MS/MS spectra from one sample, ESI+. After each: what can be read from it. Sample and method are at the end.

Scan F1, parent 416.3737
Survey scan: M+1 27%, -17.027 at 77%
129.0551 : 100 <C6H9O3+>; 71.0861 : 91 <C5H11+>; 147.0656 : 87 <C6H11O4+>; 85.1019 : 74 <C6H13+>; 111.0447 : 65 <C6H7O2+>; 101.0602 : 63 <C5H9O2+>; 57.0705 : 41 <C4H9+>; 99.0445 : 28 <C5H7O2+>; 246.1646 : 28; 136.0609 : 27; 127.1489 : 24 <C9H19+>
Best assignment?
Composition C24H50NO4+; not identified further. (p = 1.00). It comes off at 26.4 min. Collision energy 30.

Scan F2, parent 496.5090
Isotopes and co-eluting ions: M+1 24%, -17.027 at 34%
111.1172 : 100 <C8H15+>; 69.0705 : 93 <C5H9+>; 109.1017 : 88 <C8H13+>; 97.1015 : 82 <C7H13+>; 83.0864 : 68 <C6H11+>; 123.1168 : 67 <C9H15+>; 151.1481 : 57 <C11H19+>; 125.1328 : 55 <C9H17+>; 57.0706 : 49 <C4H9+>; 137.1327 : 47 <C10H17+>; 85.1021 : 41 <C6H13+>; 95.0860 : 38 <C7H11+>; 212.8165 : 32; 71.0859 : 28 <C5H11+>
Which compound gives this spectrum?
Composition C32H66NO2+; not identified further. (p = 0.93). It comes off at 28.8 min. Collision energy 30.

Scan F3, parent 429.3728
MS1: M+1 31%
165.0916 : 100 <C10H13O2+>; 163.1125 : 22 <C11H15O+>; 429.3735 : 22 <C29H49O2+ (precursor)>; 57.0707 : 21 <C4H9+>; 205.1232 : 15 <C13H17O2+>; 177.0914 : 14 <C11H13O2+>; 166.0951 : 14; 71.0862 : 13 <C5H11+>; 191.1079 : 11 <C12H15O2+>; 109.1022 : 11 <C8H13+>; 83.0865 : 9 <C6H11+>; 215.1461 : 8; 219.1373 : 8; 175.1125 : 7 <C12H15O+>
Which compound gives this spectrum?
Composition C29H49O2+; not identified further. Class: Prenol lipids. (p = 0.99). It comes off at 28.8 min. Collision energy 30.
Candidates, with the chance of each: 0.12 Cc1c(C)c2c(c(C)c1O)C=CC(C)(CCCC(C)CCCC(C)CCCC(C)C)O2 as [M+H]+ | 0.09 Tocopherylquinone, CC1=C(C)C(=O)C(CCC(C)(O)CCCC(C)CCCC(C)CCCC(C)C)=C(C)C1=O as [M+H-H2O]+ | 0.04 Cc1c(C)c2c(c(C)c1O)CCC(C)(CCCC(C)CCCC(C)CCCC(C)(C)O)O2 as [M+H-H2O]+ | 0.03 13-hydroxy-alpha-tocopherol, Cc1c(C)c2c(c(C)c1O)CCC(C)(CCCC(C)CCCC(C)CCCC(C)CO)O2 as [M+H-H2O]+ | 0.72 none of these

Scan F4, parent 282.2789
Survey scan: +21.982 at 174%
83.0862 : 100 <C6H11+>; 223.0644 : 91; 81.0707 : 86 <C6H9+>; 225.0437 : 79; 282.2789 : 73 <C18H36NO+ (precursor)>; 109.1012 : 73 <C8H13+>; 95.0860 : 66 <C7H11+>; 57.0706 : 56 <C4H9+>; 101.9006 : 53; 101.9641 : 52; 137.0611 : 51; 265.2527 : 51 <C18H33O+>; 69.0708 : 49 <C5H9+>
Identity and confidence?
Composition C18H36NO+; not identified further. (p = 0.93). It comes off at 26.0 min. Collision energy 30.

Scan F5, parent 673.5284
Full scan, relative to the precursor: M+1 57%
184.0738 : 100 <C5H15NO4P+>; 86.0971 : 5 <C5H12N+>; 86.9506 : 4; 623.2516 : 4; 458.0120 : 4; 544.5361 : 3; 69.9758 : 3; 271.8356 : 3; 288.0394 : 3; 57.9522 : 3
Best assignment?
Level 3: SM 32:2;O2 | C37H73N2O6P | [M+H]+. Sum composition; the individual chains are not resolved. It comes off at 28.3 min. Collision energy 30.

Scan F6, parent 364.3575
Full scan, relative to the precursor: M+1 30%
111.1176 : 100 <C8H15+>; 95.0862 : 61 <C7H11+>; 69.0708 : 57 <C5H9+>; 255.8605 : 46; 109.1017 : 39 <C8H13+>; 347.3335 : 38; 99.0445 : 35; 81.0706 : 33 <C6H9+>; 97.1017 : 33 <C7H13+>; 57.0708 : 29 <C4H9+>; 67.0551 : 27 <C5H7+>; 294.1709 : 24; 123.0814 : 23 <C8H11O+>; 273.8727 : 23
Annotation?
Composition C24H46NO+; not identified further. (p = 0.96). It comes off at 26.9 min. Collision energy 30.

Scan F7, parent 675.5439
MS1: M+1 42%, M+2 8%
184.0737 : 100 <C5H15NO4P+>; 86.0974 : 6 <C5H12N+>; 185.0776 : 5
Annotation?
Level 3: SM 32:1;O2 | C37H75N2O6P | [M+H]+. It comes off at 29.4 min. Collision energy 30.

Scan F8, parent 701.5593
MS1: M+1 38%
184.0737 : 100 <C5H15NO4P+>; 86.0971 : 6 <C5H12N+>; 185.0776 : 3
Best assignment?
Level 3: SM 34:2;O2 | C39H77N2O6P | [M+H]+. It comes off at 31.1 min. Collision energy 30.

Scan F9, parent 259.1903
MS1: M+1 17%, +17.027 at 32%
129.0550 : 100 <C6H9O3+>; 147.0655 : 79 <C6H11O4+>; 101.0604 : 53 <C5H9O2+>; 111.0447 : 51 <C6H7O2+>; 174.9851 : 46; 57.0708 : 21 <C4H9+>; 176.9597 : 20; 185.1173 : 18 <C10H17O3+>; 157.9743 : 14; 139.9634 : 12; 113.0603 : 10 <C6H9O2+>; 69.0706 : 9 <C5H9+>; 109.1023 : 8 <C8H13+>; 217.0321 : 8
What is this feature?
C14H27O4+; most likely C14H26O4 as [M+H]+. No structure assigned. (p = 0.97). It comes off at 27.8 min. Collision energy 30.
Candidates for C14H26O4 [M+H]+, with the chance of each: 0.49 Diisobutyl adipate, CC(C)COC(=O)CCCCC(=O)OCC(C)C | 0.13 dibutyladipate, CCCCOC(=O)CCCCC(=O)OCCCC | 0.38 none of these

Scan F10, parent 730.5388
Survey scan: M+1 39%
184.0738 : 100 <C5H15NO4P+>; 86.0971 : 9 <C5H12N+>; 185.0776 : 6; 639.6955 : 4; 360.7906 : 4; 240.9150 : 4; 222.0041 : 3; 250.2929 : 3; 94.9784 : 3; 173.1870 : 3
What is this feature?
[M+H]+ of PC 32:2, C40H76NO8P (rule-based lipid annotation). Sum composition; the individual chains are not resolved. It comes off at 30.9 min. Collision energy 30.

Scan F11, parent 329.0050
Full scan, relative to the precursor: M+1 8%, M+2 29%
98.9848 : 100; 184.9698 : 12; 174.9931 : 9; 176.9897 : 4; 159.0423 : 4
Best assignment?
Unassigned. It comes off at 29.0 min. Collision energy 30.

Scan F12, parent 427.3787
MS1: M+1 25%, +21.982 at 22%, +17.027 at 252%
203.1281 : 100 <C10H19O4+>; 71.0862 : 35 <C5H11+>; 139.1118 : 30 <C9H15O+>; 123.0811 : 19 <C8H11O+>; 69.0704 : 18 <C5H9+>; 57.0707 : 18 <C4H9+>; 121.1016 : 14 <C9H13+>; 84.9396 : 13; 95.0864 : 13 <C7H11+>; 83.0860 : 12 <C6H11+>; 171.1327 : 12
Annotation?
C26H51O4+; most likely C26H50O4 as [M+H]+. No structure assigned. Class: Fatty Acyls. (p = 0.95). It comes off at 30.4 min. Collision energy 30.
Candidates for C26H50O4 [M+H]+, with the chance of each: 0.30 bis (2ethylhexyl) sebacate, CCCCC(CC)COC(=O)CCCCCCCCC(=O)OCC(CC)CCCC | 0.15 Dioctyl sebacate, CCCCCCCCOC(=O)CCCCCCCCC(=O)OCCCCCCCC | 0.05 bis(6-methylheptyl) decanedioate, CC(C)CCCCCOC(=O)CCCCCCCCC(=O)OCCCCCC(C)C | 0.03 bis(2,2,4-trimethylpentyl) decanedioate, CC(C)CC(C)(C)COC(=O)CCCCCCCCC(=O)OCC(C)(C)CC(C)C | 0.47 none of these

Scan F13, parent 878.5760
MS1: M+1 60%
601.5204 : 100 <C39H69O4+>; 602.5247 : 50; 81.0708 : 40 <C6H9+>; 67.0552 : 29 <C5H7+>; 95.0863 : 29 <C7H11+>; 109.1018 : 20 <C8H13+>; 265.2534 : 19 <C18H33O+>; 135.1173 : 17 <C10H15+>; 69.0708 : 15 <C5H9+>; 83.0863 : 14 <C6H11+>; 97.1016 : 13 <C7H13+>; 121.1016 : 13 <C9H13+>; 123.1174 : 13 <C9H15+>; 263.2380 : 10 <C18H31O+>
Identity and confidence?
Fragments are those of a phosphatidylinositol. Mass fits PI 36:3, C45H81O13P, as [M+NH4]+. Only the total of carbons and double bonds is known. It comes off at 31.1 min. Collision energy 30.

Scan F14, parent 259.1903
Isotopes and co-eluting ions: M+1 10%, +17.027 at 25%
129.0551 : 100 <C6H9O3+>; 147.0656 : 84 <C6H11O4+>; 111.0448 : 58 <C6H7O2+>; 101.0603 : 47 <C5H9O2+>; 174.9853 : 39; 57.0707 : 25 <C4H9+>; 176.9599 : 22; 185.1176 : 16 <C10H17O3+>; 157.9743 : 15; 113.0603 : 15 <C6H9O2+>; 139.9631 : 10; 217.0326 : 9; 175.9628 : 9; 148.0689 : 9
What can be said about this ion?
C14H27O4+; most likely C14H26O4 as [M+H]+. No structure assigned. Class: Fatty Acyls. (p = 0.97). It comes off at 26.4 min. Collision energy 30.
Candidates for C14H26O4 [M+H]+, with the chance of each: 0.49 Diisobutyl adipate, CC(C)COC(=O)CCCCC(=O)OCC(C)C | 0.13 dibutyladipate, CCCCOC(=O)CCCCC(=O)OCCCC | 0.38 none of these

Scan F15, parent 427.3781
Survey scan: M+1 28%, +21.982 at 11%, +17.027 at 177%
203.1282 : 100 <C10H19O4+>; 139.1121 : 38 <C9H15O+>; 71.0863 : 22 <C5H11+>; 121.1019 : 16 <C9H13+>; 57.0707 : 14 <C4H9+>; 204.1314 : 10; 185.1177 : 8 <C10H17O3+>; 81.0703 : 6 <C6H9+>; 97.0652 : 4 <C6H9O+>; 111.1177 : 4 <C8H15+>; 97.1015 : 4; 140.1152 : 3; 157.1225 : 3; 167.1071 : 3
Annotation?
C26H51O4+; most likely C26H50O4 as [M+H]+. No structure assigned. (p = 0.97). It comes off at 29.2 min. Collision energy 30.
Candidates for C26H50O4 [M+H]+, with the chance of each: 0.11 bis (2ethylhexyl) sebacate, CCCCC(CC)COC(=O)CCCCCCCCC(=O)OCC(CC)CCCC | 0.08 Dioctyl sebacate, CCCCCCCCOC(=O)CCCCCCCCC(=O)OCCCCCCCC | 0.81 none of these

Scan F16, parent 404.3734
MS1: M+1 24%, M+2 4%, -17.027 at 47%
369.3365 : 100 <C23H45O3+>; 95.0862 : 58 <C7H11+>; 71.0863 : 55 <C5H11+>; 57.0707 : 55 <C4H9+>; 85.1019 : 39 <C6H13+>; 109.1019 : 36 <C8H13+>; 97.1018 : 34 <C7H13+>; 83.0865 : 29 <C6H11+>; 81.0706 : 28 <C6H9+>; 370.3396 : 24; 123.1173 : 22 <C9H15+>; 295.2989 : 20; 111.1172 : 20 <C8H15+>; 69.0706 : 16 <C5H9+>
What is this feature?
[M+NH4]+ of MG 20:0, C23H46O4. (p = 0.92). It comes off at 26.7 min. Collision energy 30.

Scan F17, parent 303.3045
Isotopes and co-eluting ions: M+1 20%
111.1175 : 100 <C8H15+>; 69.0708 : 24 <C5H9+>; 199.1698 : 8
Best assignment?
Composition C22H39+; not identified further. May be an in-source fragment. (p = 0.96). It comes off at 26.0 min. Collision energy 30.

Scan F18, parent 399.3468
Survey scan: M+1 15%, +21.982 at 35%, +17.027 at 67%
101.0604 : 100 <C5H9O2+>; 111.0448 : 61 <C6H7O2+>; 114.0919 : 48; 129.0553 : 47 <C6H9O3+>; 147.0654 : 42 <C6H11O4+>; 71.0863 : 29 <C5H11+>; 175.0152 : 26; 85.1018 : 26 <C6H13+>; 95.0862 : 23 <C7H11+>; 221.2606 : 22; 291.8370 : 19
Annotation?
C24H47O4+; most likely C24H46O4 as [M+H]+. No structure assigned. Class: Fatty Acyls. (p = 0.95). It comes off at 28.4 min. Collision energy 30.

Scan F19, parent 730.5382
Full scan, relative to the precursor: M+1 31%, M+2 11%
184.0737 : 100 <C5H15NO4P+>; 86.0970 : 8 <C5H12N+>; 185.0770 : 3
What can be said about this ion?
[M+H]+ of PC 32:2, C40H76NO8P (rule-based lipid annotation). It comes off at 30.5 min. Collision energy 30.

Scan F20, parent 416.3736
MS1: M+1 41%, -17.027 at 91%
129.0551 : 100 <C6H9O3+>; 71.0863 : 86 <C5H11+>; 147.0660 : 66 <C6H11O4+>; 101.0603 : 50 <C5H9O2+>; 111.0447 : 46 <C6H7O2+>; 85.1018 : 45 <C6H13+>; 97.1018 : 35 <C7H13+>; 69.0708 : 35 <C5H9+>; 57.0706 : 34 <C4H9+>; 111.1174 : 26 <C8H15+>; 83.0861 : 25 <C6H11+>; 149.1319 : 13; 116.0535 : 12; 113.0601 : 12 <C6H9O2+>
Identity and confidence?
C24H50NO4+; most likely C24H46O4 as [M+NH4]+. No structure assigned. (p = 0.95). It comes off at 27.1 min. Collision energy 30.
Candidates for C24H46O4 [M+NH4]+, with the chance of each: 0.06 bis(7-methyloctyl) hexanedioate, CC(C)CCCCCCOC(=O)CCCCC(=O)OCCCCCCC(C)C | 0.05 6-(2,15-dimethylhexadecan-8-yloxy)-6-oxohexanoic acid, CC(C)CCCCCCC(CCCCCC(C)C)OC(=O)CCCCC(=O)O | 0.89 none of these

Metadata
Organism listed for the study: Reticulitermes speratus
MS platform: Q Exactive
Sample metadata: organism: Reticulitermes speratus; isolate: QF_MT552; tissue: Queen food
